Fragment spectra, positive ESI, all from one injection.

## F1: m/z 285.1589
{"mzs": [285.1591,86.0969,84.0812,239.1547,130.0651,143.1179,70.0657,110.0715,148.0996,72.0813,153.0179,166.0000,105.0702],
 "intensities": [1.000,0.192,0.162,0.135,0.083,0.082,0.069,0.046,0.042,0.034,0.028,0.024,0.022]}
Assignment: The ion is C17H21N2O2+. Confidence 0.99. It comes off at 182 s.
Assigned peaks: 285.1591 C17H21N2O2+ precursor; 239.1547 C16H19N2+ loss of CH2O2; 148.0996 C9H12N2+•; 143.1179 C7H15N2O+; 130.0651 C9H8N+; 105.0702 C8H9+; 86.0969 C5H12N+; 84.0812 C5H10N+; 72.0813 C4H10N+; 70.0657 C4H8N+
Ranked candidates for C17H20N2O2 [M+H]+: 3-phenyl-2-(3-pyridin-3-ylpropylamino)propanoic acid, O=C(O)C(Cc1ccccc1)NCCCc1cccnc1, p=24%; other, p=76%

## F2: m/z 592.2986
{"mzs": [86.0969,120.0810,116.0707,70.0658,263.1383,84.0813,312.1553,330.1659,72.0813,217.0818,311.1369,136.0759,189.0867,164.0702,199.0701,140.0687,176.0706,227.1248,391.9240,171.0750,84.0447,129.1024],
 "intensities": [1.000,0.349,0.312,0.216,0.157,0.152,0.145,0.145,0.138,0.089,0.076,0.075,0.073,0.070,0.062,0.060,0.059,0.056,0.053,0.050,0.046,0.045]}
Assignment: Ion C28H42N5O9+, likely [M+H]+ of C28H41N5O9; structure open. Class: Polypeptides. Confidence 0.96. It comes off at 194 s.
Assigned peaks: 330.1659 C14H24N3O6+; 312.1553 C14H22N3O5+; 227.1248 C7H19N2O6+; 217.0818 C8H13N2O5+; 189.0867 C7H13N2O4+; 176.0706 C10H10NO2+; 164.0702 C9H10NO2+; 136.0759 C8H10NO+; 129.1024 C6H13N2O+; 120.0810 C8H10N+; 116.0707 C5H10NO2+; 86.0969 C5H12N+; 84.0813 C5H10N+; 84.0447 C4H6NO+; 72.0813 C4H10N+; 70.0658 C4H8N+
Ranked candidates for C28H41N5O9 [M+H]+: CCC(C)C(NC(=O)C(NC(=O)C(N)CC(=O)O)C(C)O)C(=O)NC(Cc1ccccc1)C(=O)N1CCCC1C(=O)O (in silico), p=15%; other, p=85%

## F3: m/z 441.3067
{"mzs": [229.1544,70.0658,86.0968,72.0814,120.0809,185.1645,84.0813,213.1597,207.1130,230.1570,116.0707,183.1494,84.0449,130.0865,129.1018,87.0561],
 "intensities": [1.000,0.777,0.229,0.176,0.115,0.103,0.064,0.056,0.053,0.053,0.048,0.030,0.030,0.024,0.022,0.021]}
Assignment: Ion C22H41N4O5+, likely [M+H]+ of C22H40N4O5; structure open. Class: Polypeptides. Confidence 0.98. It comes off at 188 s.
Assigned peaks: 229.1544 C11H21N2O3+; 213.1597 C11H21N2O2+; 207.1130 C11H15N2O2+; 185.1645 C10H21N2O+; 120.0809 C8H10N+; 116.0707 C5H10NO2+; 86.0968 C5H12N+; 84.0813 C5H10N+; 72.0814 C4H10N+; 70.0658 C4H8N+

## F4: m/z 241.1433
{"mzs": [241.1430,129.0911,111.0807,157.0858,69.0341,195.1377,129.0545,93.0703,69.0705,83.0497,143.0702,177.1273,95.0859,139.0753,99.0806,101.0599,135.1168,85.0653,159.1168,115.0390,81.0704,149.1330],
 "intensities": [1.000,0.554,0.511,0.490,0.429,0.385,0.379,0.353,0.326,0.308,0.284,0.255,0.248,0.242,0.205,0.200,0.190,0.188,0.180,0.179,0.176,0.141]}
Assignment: Level 4: C13H20O4 | [M+H]+. It comes off at 185 s.
Assigned peaks: 241.1430 C13H21O4+ precursor; 195.1377 C12H19O2+ loss of CH2O2; 177.1273 C12H17O+ loss of CH2O2 + H2O; 159.1168 C12H15+ loss of CH6O4; 157.0858 C8H13O3+ loss of C5H8O; 149.1330 C11H17+ loss of C2H4O4; 143.0702 C7H11O3+ loss of C6H10O; 139.0753 C8H11O2+; 135.1168 C10H15+; 129.0911 C7H13O2+; 129.0545 C6H9O3+; 115.0390 C5H7O3+; 111.0807 C7H11O+; 101.0599 C5H9O2+; 99.0806 C6H11O+; 95.0859 C7H11+; 93.0703 C7H9+; 85.0653 C5H9O+; 83.0497 C5H7O+; 81.0704 C6H9+; 69.0705 C5H9+; 69.0341 C4H5O+

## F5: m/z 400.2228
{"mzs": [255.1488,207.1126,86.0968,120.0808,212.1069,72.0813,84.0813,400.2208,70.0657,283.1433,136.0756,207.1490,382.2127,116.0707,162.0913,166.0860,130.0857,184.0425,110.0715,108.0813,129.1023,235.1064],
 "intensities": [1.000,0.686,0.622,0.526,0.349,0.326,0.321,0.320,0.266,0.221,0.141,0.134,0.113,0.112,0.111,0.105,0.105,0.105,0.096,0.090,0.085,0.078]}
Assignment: Ion C22H30N3O4+; neutral C22H29N3O4, RDBE 10; structure open. It comes off at 188 s.
Assigned peaks: 400.2208 C22H30N3O4+ precursor; 382.2127 C22H28N3O3+ loss of H2O; 283.1433 C17H19N2O2+; 255.1488 C16H19N2O+; 212.1069 C14H14NO+; 207.1490 C12H19N2O+; 207.1126 C11H15N2O2+; 166.0860 C9H12NO2+; 162.0913 C10H12NO+; 136.0756 C8H10NO+; 130.0857 C6H12NO2+; 129.1023 C6H13N2O+; 120.0808 C8H10N+; 116.0707 C5H10NO2+; 110.0715 C5H8N3+; 108.0813 C7H10N+; 86.0968 C5H12N+; 84.0813 C5H10N+; 72.0813 C4H10N+; 70.0657 C4H8N+

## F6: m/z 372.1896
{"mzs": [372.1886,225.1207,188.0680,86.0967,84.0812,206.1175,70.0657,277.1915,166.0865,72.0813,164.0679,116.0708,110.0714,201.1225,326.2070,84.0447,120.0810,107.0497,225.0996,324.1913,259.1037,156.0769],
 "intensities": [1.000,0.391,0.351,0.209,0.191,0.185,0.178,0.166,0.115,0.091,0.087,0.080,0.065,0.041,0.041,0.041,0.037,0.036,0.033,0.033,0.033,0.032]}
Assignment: Ion C18H27N3NaO4+, likely [M+Na]+ of C18H27N3O4; structure open. Confidence 0.91. It comes off at 182 s.
Assigned peaks: 372.1886 C18H27N3NaO4+ precursor; 324.1913 C16H26N3O4+ loss of C2HNa; 277.1915 C16H25N2O2+ loss of C2H2NNaO2; 225.1207 C9H18N2NaO3+; 225.0996 C12H14N2NaO+; 206.1175 C12H16NO2+; 188.0680 C9H11NNaO2+; 166.0865 C9H12NO2+; 164.0679 C7H11NNaO2+; 156.0769 C6H10N3O2+; 120.0810 C8H10N+; 116.0708 C5H10NO2+; 110.0714 C5H8N3+; 107.0497 C7H7O+; 86.0967 C5H12N+; 84.0812 C5H10N+; 84.0447 C4H6NO+; 72.0813 C4H10N+; 70.0657 C4H8N+

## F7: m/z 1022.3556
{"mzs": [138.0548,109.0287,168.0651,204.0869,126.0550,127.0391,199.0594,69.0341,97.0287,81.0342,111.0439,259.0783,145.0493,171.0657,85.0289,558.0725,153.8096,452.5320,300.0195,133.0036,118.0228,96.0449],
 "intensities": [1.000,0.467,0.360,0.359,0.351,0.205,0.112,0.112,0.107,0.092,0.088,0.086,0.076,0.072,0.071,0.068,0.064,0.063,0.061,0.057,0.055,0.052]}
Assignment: The ion is C40H64NO29+. Class: Organooxygen compounds. Confidence 0.90. It comes off at 176 s.
Assigned peaks: 300.0195 C7H10NO12+; 204.0869 C8H14NO5+; 199.0594 C9H11O5+; 171.0657 C8H11O4+; 168.0651 C8H10NO3+; 145.0493 C6H9O4+; 127.0391 C6H7O3+; 111.0439 C6H7O2+; 109.0287 C6H5O2+; 97.0287 C5H5O2+; 85.0289 C4H5O2+; 81.0342 C5H5O+; 69.0341 C4H5O+

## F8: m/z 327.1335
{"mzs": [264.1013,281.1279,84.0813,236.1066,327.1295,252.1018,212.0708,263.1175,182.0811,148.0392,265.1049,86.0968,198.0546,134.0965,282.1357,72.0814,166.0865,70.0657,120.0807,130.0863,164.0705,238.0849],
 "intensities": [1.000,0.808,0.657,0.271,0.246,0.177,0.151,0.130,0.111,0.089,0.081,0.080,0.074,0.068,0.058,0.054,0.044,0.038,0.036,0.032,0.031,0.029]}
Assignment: Ion C18H19N2O4+, likely [M+H]+ of C18H18N2O4; structure open. Confidence 0.83. It comes off at 188 s.
Assigned peaks: 281.1279 C17H17N2O2+ loss of CH2O2; 264.1013 C17H14NO2+ loss of CH5NO2; 263.1175 C17H15N2O+ loss of CH2O2 + H2O; 252.1018 C16H14NO2+ loss of C2H5NO2; 236.1066 C16H14NO+ loss of C2H5NO3; 212.0708 C13H10NO2+; 198.0546 C12H8NO2+; 182.0811 C9H12NO3+; 166.0865 C9H12NO2+; 148.0392 C8H6NO2+; 134.0965 C9H12N+; 86.0968 C5H12N+; 84.0813 C5H10N+; 72.0814 C4H10N+
Ranked candidates for C18H18N2O4 [M+H]+: NC(CCCCN1C(=O)c2cccc3cccc(c23)C1=O)C(=O)O (in silico), p=18%; other, p=82%

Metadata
Organism: Rattus norvegicus
Mass spectrometer: Q Exactive
Material: feces
Time: time point 1
Treatment: control diet
Latitude and longitude as deposited: 42.06 N, 87.67 W
Strain: Sprague Dawley
Extract: methanol-water methanol-water (1:1)
Method: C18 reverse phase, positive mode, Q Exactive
Study: ONR Primary - Stool and Plasma
